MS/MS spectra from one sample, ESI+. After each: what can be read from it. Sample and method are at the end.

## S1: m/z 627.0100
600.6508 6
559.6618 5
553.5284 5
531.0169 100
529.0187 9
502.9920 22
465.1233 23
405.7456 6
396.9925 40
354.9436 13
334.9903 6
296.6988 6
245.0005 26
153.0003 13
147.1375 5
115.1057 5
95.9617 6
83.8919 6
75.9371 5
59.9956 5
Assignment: Unknown. It comes off at 24.0 min.

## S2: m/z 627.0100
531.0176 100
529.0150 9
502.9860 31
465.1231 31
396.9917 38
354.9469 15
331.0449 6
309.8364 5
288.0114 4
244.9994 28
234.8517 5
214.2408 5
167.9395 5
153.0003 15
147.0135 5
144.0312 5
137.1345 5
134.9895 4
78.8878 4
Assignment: Unassigned. It comes off at 24.0 min.

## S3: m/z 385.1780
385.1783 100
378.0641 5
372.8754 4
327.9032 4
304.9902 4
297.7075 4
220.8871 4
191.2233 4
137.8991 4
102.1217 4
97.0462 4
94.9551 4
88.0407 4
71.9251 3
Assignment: No confident match or formula. It comes off at 24.1 min.

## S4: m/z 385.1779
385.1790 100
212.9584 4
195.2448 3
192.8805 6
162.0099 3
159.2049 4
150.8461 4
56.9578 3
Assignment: Unknown. It comes off at 24.2 min.

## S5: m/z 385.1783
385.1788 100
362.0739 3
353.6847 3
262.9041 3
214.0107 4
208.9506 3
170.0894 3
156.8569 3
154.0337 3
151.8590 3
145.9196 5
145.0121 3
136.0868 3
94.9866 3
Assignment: No confident match or formula. It comes off at 24.3 min.

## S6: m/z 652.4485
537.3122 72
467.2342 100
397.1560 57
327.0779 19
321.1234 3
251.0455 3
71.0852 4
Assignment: Unassigned. It comes off at 24.3 min.

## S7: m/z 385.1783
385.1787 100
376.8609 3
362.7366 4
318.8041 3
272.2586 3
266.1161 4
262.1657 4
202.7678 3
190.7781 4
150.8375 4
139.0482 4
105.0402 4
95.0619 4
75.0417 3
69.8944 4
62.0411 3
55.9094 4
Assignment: Not annotated. It comes off at 24.3 min.

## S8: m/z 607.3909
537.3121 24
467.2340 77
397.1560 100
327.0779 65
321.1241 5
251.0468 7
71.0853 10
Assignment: Likely formula C38H55O4P ([M+H]+, ion C38H56O4P+). Estimated probability 0.96. It comes off at 24.3 min.
Peaks:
  71.0853 = C5H11+
  251.0468 = C12H12O4P+
  321.1241 = C17H22O4P+
  327.0779 = C18H16O4P+
  397.1560 = C23H26O4P+
  467.2340 = C28H36O4P+ (C10H20 lost)
  537.3121 = C33H46O4P+ (C5H10 lost)
Structure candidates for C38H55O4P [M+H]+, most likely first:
  CCC(C)(C)c1ccc(OP(=O)(Oc2ccccc2)Oc2ccc(C(C)(C)CC)cc2C(C)(C)CC)c(C(C)(C)CC)c1 (in silico) (11%)
  CCC(C)(C)c1ccc(OP(=O)(Oc2ccc(C(C)(C)CC)cc2)Oc2ccc(C(C)(C)CC)cc2C(C)(C)CC)cc1 (in silico) (5%)
  other (84%)

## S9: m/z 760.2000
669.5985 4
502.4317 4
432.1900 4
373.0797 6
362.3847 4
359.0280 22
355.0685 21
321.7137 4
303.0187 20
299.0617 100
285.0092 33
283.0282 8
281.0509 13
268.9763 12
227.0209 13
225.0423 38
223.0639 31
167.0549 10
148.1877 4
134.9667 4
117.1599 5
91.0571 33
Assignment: No confident match or formula. It comes off at 24.5 min.

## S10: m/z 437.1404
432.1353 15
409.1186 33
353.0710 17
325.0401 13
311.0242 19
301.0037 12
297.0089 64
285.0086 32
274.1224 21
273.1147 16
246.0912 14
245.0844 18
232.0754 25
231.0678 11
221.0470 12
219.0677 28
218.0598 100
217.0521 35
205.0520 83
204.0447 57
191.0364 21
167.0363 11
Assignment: Unassigned. It comes off at 24.9 min.

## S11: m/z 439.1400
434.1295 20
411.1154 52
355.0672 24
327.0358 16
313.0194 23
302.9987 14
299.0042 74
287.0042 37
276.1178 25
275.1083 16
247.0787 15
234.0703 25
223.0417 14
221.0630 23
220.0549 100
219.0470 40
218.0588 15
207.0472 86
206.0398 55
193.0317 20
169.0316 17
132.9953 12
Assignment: No confident match or formula. It comes off at 24.9 min.

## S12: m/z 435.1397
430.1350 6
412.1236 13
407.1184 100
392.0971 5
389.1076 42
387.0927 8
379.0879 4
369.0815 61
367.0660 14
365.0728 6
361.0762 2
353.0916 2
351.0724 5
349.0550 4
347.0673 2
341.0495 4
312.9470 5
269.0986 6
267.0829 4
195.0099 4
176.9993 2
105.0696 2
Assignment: Unknown. It comes off at 25.0 min.

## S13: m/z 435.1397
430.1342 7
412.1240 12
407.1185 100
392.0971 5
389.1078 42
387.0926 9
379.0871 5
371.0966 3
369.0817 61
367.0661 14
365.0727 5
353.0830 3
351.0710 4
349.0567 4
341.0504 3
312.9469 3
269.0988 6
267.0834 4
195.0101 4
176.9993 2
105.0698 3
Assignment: Unassigned. It comes off at 25.0 min.

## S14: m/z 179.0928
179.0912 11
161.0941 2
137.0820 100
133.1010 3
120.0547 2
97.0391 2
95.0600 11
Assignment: Likely formula C8H10N4O ([M+H]+, ion C8H11N4O+). Estimated probability 0.90. It comes off at 25.1 min.
Peaks:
  95.0600 = C5H7N2+ (C3H4N2O lost)
  137.0820 = C6H9N4+ (C2H2O lost)
  179.0912 = C8H11N4O+ precursor

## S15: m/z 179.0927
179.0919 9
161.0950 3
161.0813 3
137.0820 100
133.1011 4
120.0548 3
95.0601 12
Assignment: Likely formula C8H10N4O ([M+H]+, ion C8H11N4O+). Estimated probability 0.90. It comes off at 25.1 min.
Peaks:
  95.0601 = C5H7N2+ (C3H4N2O lost)
  137.0820 = C6H9N4+ (C2H2O lost)
  179.0919 = C8H11N4O+ precursor

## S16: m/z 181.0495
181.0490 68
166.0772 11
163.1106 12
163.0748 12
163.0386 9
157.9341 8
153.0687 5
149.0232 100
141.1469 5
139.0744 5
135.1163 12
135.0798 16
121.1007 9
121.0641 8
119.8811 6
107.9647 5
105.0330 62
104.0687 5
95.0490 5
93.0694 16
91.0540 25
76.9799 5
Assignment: Likely formula C9H8O4 ([M+H]+, ion C9H9O4+). Estimated probability 0.96. It comes off at 25.2 min.
Peaks:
  91.0540 = C7H7+ (C2H2O4 lost)
  93.0694 = C7H9+ (C2O4 lost)
  95.0490 = C6H7O+ (C3H2O3 lost)
  105.0330 = C7H5O+ (C2H4O3 lost)
  149.0232 = C8H5O3+ (CH4O lost)
  163.0386 = C9H7O3+ (H2O lost)
  181.0490 = C9H9O4+ precursor
Structure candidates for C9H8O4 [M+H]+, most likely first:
  COC(=O)c1ccc(C(=O)O)cc1 (13%)
  other (87%)

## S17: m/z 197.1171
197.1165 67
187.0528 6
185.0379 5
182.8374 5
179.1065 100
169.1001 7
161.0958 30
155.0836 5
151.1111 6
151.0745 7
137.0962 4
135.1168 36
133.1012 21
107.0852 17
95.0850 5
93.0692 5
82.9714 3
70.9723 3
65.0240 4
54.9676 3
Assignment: Level 3: C11H16O3 | [M+H]+ | Loliolide or isomer | CC1(C)CC(O)CC2(C)OC(=O)C=C12. It comes off at 25.3 min.
Peaks:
  93.0692 = C7H9+ (C4H8O3 lost)
  95.0850 = C7H11+ (C4H6O3 lost)
  107.0852 = C8H11+ (C3H6O3 lost)
  133.1012 = C10H13+ (CH2O2 + H2O lost)
  135.1168 = C10H15+ (CH2O3 lost)
  137.0962 = C9H13O+ (C2H4O2 lost)
  151.0745 = C9H11O2+ (C2H6O lost)
  151.1111 = C10H15O+ (CH2O2 lost)
  161.0958 = C11H13O+ (2 H2O lost)
  179.1065 = C11H15O2+ (H2O lost)
  197.1165 = C11H17O3+ precursor

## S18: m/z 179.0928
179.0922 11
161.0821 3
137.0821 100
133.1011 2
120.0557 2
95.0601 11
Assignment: The ion is C8H11N4O+. Estimated probability 1.00. It comes off at 25.3 min.
Peaks:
  95.0601 = C5H7N2+ (C3H4N2O lost)
  137.0821 = C6H9N4+ (C2H2O lost)
  179.0922 = C8H11N4O+ precursor

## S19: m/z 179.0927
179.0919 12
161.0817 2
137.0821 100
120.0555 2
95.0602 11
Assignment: The ion is C8H11N4O+. Estimated probability 1.00. It comes off at 25.4 min.
Peaks:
  95.0602 = C5H7N2+ (C3H4N2O lost)
  137.0821 = C6H9N4+ (C2H2O lost)
  179.0919 = C8H11N4O+ precursor

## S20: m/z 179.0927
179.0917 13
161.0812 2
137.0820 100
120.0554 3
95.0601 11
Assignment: The ion is C8H11N4O+. Estimated probability 1.00. It comes off at 25.5 min.
Peaks:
  95.0601 = C5H7N2+ (C3H4N2O lost)
  137.0820 = C6H9N4+ (C2H2O lost)
  179.0917 = C8H11N4O+ precursor

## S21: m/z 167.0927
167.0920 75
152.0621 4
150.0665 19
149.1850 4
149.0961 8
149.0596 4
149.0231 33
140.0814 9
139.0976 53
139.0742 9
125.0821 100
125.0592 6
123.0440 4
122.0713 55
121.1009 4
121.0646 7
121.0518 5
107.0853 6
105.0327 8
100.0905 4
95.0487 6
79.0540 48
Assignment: Unassigned. It comes off at 25.5 min.

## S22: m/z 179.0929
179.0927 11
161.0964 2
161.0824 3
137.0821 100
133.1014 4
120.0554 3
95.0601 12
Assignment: The ion is C8H11N4O+. Estimated probability 1.00. It comes off at 25.6 min.
Peaks:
  95.0601 = C5H7N2+ (C3H4N2O lost)
  137.0821 = C6H9N4+ (C2H2O lost)
  179.0927 = C8H11N4O+ precursor

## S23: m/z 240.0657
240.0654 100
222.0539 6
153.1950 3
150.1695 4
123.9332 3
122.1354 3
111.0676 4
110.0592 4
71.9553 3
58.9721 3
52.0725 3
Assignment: Not annotated. It comes off at 25.6 min.

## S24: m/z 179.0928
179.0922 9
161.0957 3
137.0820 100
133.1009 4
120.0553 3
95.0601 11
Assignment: The ion is C8H11N4O+. Estimated probability 1.00. It comes off at 25.6 min.
Peaks:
  95.0601 = C5H7N2+ (C3H4N2O lost)
  137.0820 = C6H9N4+ (C2H2O lost)
  179.0922 = C8H11N4O+ precursor

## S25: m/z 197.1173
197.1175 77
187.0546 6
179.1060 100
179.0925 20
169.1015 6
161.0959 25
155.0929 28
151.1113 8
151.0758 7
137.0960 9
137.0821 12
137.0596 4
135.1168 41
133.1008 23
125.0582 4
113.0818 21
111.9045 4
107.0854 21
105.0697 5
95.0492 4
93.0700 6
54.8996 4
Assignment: Tentative: Loliolide (C11H16O3, [M+H]+), CC1(C)CC(O)CC2(C)OC(=O)C=C12, or a close isomer. It comes off at 25.6 min.
Peaks:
  93.0700 = C7H9+ (C4H8O3 lost)
  95.0492 = C6H7O+ (C5H10O2 lost)
  105.0697 = C8H9+ (C3H8O3 lost)
  107.0854 = C8H11+ (C3H6O3 lost)
  133.1008 = C10H13+ (CH2O2 + H2O lost)
  135.1168 = C10H15+ (CH2O3 lost)
  137.0596 = C8H9O2+ (C3H8O lost)
  137.0960 = C9H13O+ (C2H4O2 lost)
  151.0758 = C9H11O2+ (C2H6O lost)
  151.1113 = C10H15O+ (CH2O2 lost)
  161.0959 = C11H13O+ (2 H2O lost)
  179.1060 = C11H15O2+ (H2O lost)
  197.1175 = C11H17O3+ precursor

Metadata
Source given for the study: environmental samples
Instrument: Q Exactive
Preparation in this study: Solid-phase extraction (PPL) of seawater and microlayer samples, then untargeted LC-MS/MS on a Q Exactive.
Extract: solid-phase extraction (PPL)
Material: filter
Setting: seaspray mesocosm
Dataset: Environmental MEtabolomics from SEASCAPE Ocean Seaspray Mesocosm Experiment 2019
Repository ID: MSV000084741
